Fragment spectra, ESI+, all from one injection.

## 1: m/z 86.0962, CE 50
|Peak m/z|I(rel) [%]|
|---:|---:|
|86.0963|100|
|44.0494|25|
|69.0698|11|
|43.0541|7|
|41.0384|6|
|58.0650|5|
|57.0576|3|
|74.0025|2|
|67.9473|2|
Ion formula C5H12N+; adduct and structure open. Possibly formed in the source. Eluted at 685 s.
Assigned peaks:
  86.0963 = precursor
  69.0698 = C5H9+ loss of NH3
  58.0650 = C3H8N+ loss of C2H4
  44.0494 = C2H6N+ loss of C3H6
  43.0541 = C3H7+ loss of C2H5N
  41.0384 = C3H5+ loss of C2H7N

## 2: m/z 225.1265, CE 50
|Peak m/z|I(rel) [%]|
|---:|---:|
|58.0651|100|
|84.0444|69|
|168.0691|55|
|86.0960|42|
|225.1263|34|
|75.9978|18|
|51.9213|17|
Ion formula C8H21N2O3S+; adduct and structure open. Eluted at 685 s.
Assigned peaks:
  225.1263 = precursor
  168.0691 = C5H14NO3S+ loss of C3H7N
  86.0960 = C5H12N+
  84.0444 = C4H6NO+
  58.0651 = C3H8N+
Possible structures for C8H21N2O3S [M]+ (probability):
  3-aminopropyl-dimethyl-(3-sulfopropyl)azanium, C[N+](C)(CCCN)CCCS(=O)(=O)O: 0.30
  other: 0.70

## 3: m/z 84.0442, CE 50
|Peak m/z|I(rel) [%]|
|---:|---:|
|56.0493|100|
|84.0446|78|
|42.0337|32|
Ion formula C4H6NO+; adduct and structure open. Eluted at 686 s.
Assigned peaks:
  84.0446 = precursor
  56.0493 = C3H6N+ loss of CO
  42.0337 = C2H4N+ loss of C2H2O

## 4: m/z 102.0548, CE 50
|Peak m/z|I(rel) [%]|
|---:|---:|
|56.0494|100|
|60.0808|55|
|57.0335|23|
Ion formula C4H8NO2+; adduct and structure open. Possibly formed in the source. Eluted at 683 s.
Assigned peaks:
  57.0335 = C3H5O+ loss of CH3NO
  56.0494 = C3H6N+ loss of CH2O2

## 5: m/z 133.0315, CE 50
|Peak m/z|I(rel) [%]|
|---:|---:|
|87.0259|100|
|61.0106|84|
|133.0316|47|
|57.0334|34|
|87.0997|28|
Ion formula C5H9O2S+; adduct and structure open. Eluted at 683 s.
Assigned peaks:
  133.0316 = precursor
  87.0259 = C4H7S+ loss of CH2O2
  61.0106 = C2H5S+ loss of C3H4O2
  57.0334 = C3H5O+ loss of C2H4OS

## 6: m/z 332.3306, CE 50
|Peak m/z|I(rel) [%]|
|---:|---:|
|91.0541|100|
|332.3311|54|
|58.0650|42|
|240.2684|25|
[M]+ of C23H42N: Benzyl-dimethyl-tetradecylammonium, CCCCCCCCCCCCCC[N+](C)(C)Cc1ccccc1, or an isomer much like it. Class: Benzene and substituted derivatives. Eluted at 684 s.
Assigned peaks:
  332.3311 = precursor
  240.2684 = C16H34N+ loss of C7H8
  91.0541 = C7H7+
  58.0650 = C3H8N+
Possible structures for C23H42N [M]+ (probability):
  Benzyl-dimethyl-tetradecylammonium, CCCCCCCCCCCCCC[N+](C)(C)Cc1ccccc1: 0.97
  other: 0.03

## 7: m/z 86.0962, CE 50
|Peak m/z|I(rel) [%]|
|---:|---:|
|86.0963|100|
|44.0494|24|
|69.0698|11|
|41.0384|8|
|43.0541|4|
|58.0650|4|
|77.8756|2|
Ion formula C5H12N+; adduct and structure open. Possibly formed in the source. Eluted at 681 s.
Assigned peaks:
  86.0963 = precursor
  69.0698 = C5H9+ loss of NH3
  58.0650 = C3H8N+ loss of C2H4
  44.0494 = C2H6N+ loss of C3H6
  43.0541 = C3H7+ loss of C2H5N
  41.0384 = C3H5+ loss of C2H7N

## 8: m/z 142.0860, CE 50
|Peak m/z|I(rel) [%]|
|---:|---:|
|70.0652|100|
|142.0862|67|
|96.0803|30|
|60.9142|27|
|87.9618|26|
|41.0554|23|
Ion formula C7H12NO2+; adduct and structure open. Eluted at 684 s.
Assigned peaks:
  142.0862 = precursor
  96.0803 = C6H10N+ loss of CH2O2
  70.0652 = C4H8N+ loss of C3H4O2
Possible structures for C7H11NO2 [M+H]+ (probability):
  ethenyl (2S)-pyrrolidine-2-carboxylate, C=COC(=O)C1CCCN1: 0.05
  1-ethenylpyrrolidine-2-carboxylic acid, C=CN1CCCC1C(=O)O: 0.05
  CC1OC(=O)C2CCCN12: 0.04
  Arecaidine, CN1CCC=C(C(=O)O)C1: 0.03
  other: 0.83

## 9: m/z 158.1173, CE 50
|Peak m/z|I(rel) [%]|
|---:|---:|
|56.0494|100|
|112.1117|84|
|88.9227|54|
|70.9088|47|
Ion formula C8H16NO2+; adduct and structure open. Class: Carboxylic acids and derivatives. Eluted at 683 s.
Assigned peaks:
  112.1117 = C7H14N+ loss of CH2O2
  56.0494 = C3H6N+

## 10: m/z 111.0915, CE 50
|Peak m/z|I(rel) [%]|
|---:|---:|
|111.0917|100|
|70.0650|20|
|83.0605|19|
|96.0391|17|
Ion formula C6H11N2+; adduct and structure open. Eluted at 686 s.
Assigned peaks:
  111.0917 = precursor
  83.0605 = C4H7N2+ loss of C2H4
  70.0650 = C4H8N+ loss of C2H3N

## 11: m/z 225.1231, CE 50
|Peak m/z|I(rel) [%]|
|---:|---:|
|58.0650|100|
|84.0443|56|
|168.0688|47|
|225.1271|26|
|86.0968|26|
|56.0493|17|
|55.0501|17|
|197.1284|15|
Ion formula C11H17N2O3+; adduct and structure open. Eluted at 680 s.
Assigned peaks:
  197.1284 = C10H17N2O2+ loss of CO
  86.0968 = C5H12N+
  84.0443 = C4H6NO+
  58.0650 = C3H8N+
  56.0493 = C3H6N+

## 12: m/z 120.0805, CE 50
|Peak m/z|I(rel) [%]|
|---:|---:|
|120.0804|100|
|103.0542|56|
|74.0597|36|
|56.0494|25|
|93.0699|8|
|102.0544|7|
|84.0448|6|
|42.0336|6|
Ion formula C8H10N+; adduct and structure open. Possibly formed in the source. Eluted at 682 s.
Assigned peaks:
  120.0804 = precursor
  103.0542 = C8H7+ loss of NH3
  93.0699 = C7H9+ loss of HCN
  56.0494 = C3H6N+ loss of C5H4
  42.0336 = C2H4N+ loss of C6H6

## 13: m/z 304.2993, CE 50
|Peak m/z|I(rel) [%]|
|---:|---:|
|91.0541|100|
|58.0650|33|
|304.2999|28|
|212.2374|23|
[M]+ of C21H38N: Benzododecinium, CCCCCCCCCCCC[N+](C)(C)Cc1ccccc1, or an isomer much like it. Class: Benzene and substituted derivatives. Eluted at 682 s.
Assigned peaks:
  304.2999 = precursor
  212.2374 = C14H30N+ loss of C7H8
  91.0541 = C7H7+
  58.0650 = C3H8N+
Possible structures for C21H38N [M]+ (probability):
  Benzododecinium, CCCCCCCCCCCC[N+](C)(C)Cc1ccccc1: 0.97
  other: 0.03

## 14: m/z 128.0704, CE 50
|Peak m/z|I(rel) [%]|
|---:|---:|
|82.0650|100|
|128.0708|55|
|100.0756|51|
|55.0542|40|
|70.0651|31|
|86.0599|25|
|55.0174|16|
Ion formula C6H10NO2+; adduct and structure open. Eluted at 684 s.
Assigned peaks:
  128.0708 = precursor
  100.0756 = C5H10NO+ loss of CO
  86.0599 = C4H8NO+ loss of C2H2O
  82.0650 = C5H8N+ loss of CH2O2
  70.0651 = C4H8N+ loss of C2H2O2
  55.0542 = C4H7+ loss of C2H3NO2
  55.0174 = C3H3O+ loss of C3H7NO

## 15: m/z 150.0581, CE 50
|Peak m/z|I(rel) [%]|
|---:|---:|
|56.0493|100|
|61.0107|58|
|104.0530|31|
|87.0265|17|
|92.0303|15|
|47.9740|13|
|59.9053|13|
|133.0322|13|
Level 2: Methionine | C5H11NO2S | [M+H]+ | CSCCC(N)C(=O)O. Compound class: Organic acids and derivatives > Carboxylic acids and derivatives. Eluted at 683 s.
Assigned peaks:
  133.0322 = C5H9O2S+ loss of NH3
  104.0530 = C4H10NS+ loss of CH2O2
  87.0265 = C4H7S+ loss of CH5NO2
  61.0107 = C2H5S+ loss of C3H7NO2
  56.0493 = C3H6N+ loss of C2H6O2S

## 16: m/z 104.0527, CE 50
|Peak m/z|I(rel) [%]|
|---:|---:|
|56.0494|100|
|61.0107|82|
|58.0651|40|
Ion formula C4H10NS+; adduct and structure open. Possibly formed in the source. Eluted at 681 s.
Assigned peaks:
  61.0107 = C2H5S+ loss of C2H5N
  58.0651 = C3H8N+ loss of CH2S
  56.0494 = C3H6N+ loss of CH4S

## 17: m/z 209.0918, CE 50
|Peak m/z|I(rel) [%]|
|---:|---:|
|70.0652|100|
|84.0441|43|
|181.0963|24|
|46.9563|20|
Ion formula C10H13N2O3+; adduct and structure open. Class: Carboxylic acids and derivatives. Eluted at 684 s.
Assigned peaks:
  181.0963 = C9H13N2O2+ loss of CO
  84.0441 = C4H6NO+
  70.0652 = C4H8N+
Possible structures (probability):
  1,7-diazatricyclo[7.3.0.03,7]dodecane-2,6,8-trione, O=C1C2CCC(=O)N2C(=O)C2CCCN12 as [M+H]+: 0.21
  Cyclo(Pro-Glu), O=C(O)CCC1NC(=O)C2CCCN2C1=O as [M+H-H2O]+: 0.10
  PyroGlu-Pro, O=C1CCC(C(=O)N2CCCC2C(=O)O)N1 as [M+H-H2O]+: 0.06
  other: 0.63

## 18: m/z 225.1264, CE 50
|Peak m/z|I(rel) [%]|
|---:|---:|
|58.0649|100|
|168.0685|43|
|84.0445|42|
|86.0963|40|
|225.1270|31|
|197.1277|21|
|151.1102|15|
Ion formula C8H21N2O3S+; adduct and structure open. Class: Organic sulfonic acids and derivatives. Eluted at 681 s.
Assigned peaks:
  225.1270 = precursor
  168.0685 = C5H14NO3S+ loss of C3H7N
  86.0963 = C5H12N+
  84.0445 = C4H6NO+
  58.0649 = C3H8N+
Possible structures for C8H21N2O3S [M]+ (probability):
  3-aminopropyl-dimethyl-(3-sulfopropyl)azanium, C[N+](C)(CCCN)CCCS(=O)(=O)O: 0.30
  other: 0.70

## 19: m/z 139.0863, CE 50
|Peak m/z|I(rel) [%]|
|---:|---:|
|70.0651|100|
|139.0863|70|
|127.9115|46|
Ion formula C7H11N2O+; adduct and structure open. This ion alone may not settle the call. Eluted at 685 s.
Assigned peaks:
  139.0863 = precursor
  70.0651 = C4H8N+ loss of C3H3NO

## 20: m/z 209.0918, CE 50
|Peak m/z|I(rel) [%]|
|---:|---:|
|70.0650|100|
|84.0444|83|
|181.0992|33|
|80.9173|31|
Ion formula C10H13N2O3+; adduct and structure open. Eluted at 680 s.
Assigned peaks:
  84.0444 = C4H6NO+
  70.0650 = C4H8N+

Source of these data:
MS platform: Thermo Orbitrap Exploris 240
Run type: blank
This injection: material: Bacterial cells
Title: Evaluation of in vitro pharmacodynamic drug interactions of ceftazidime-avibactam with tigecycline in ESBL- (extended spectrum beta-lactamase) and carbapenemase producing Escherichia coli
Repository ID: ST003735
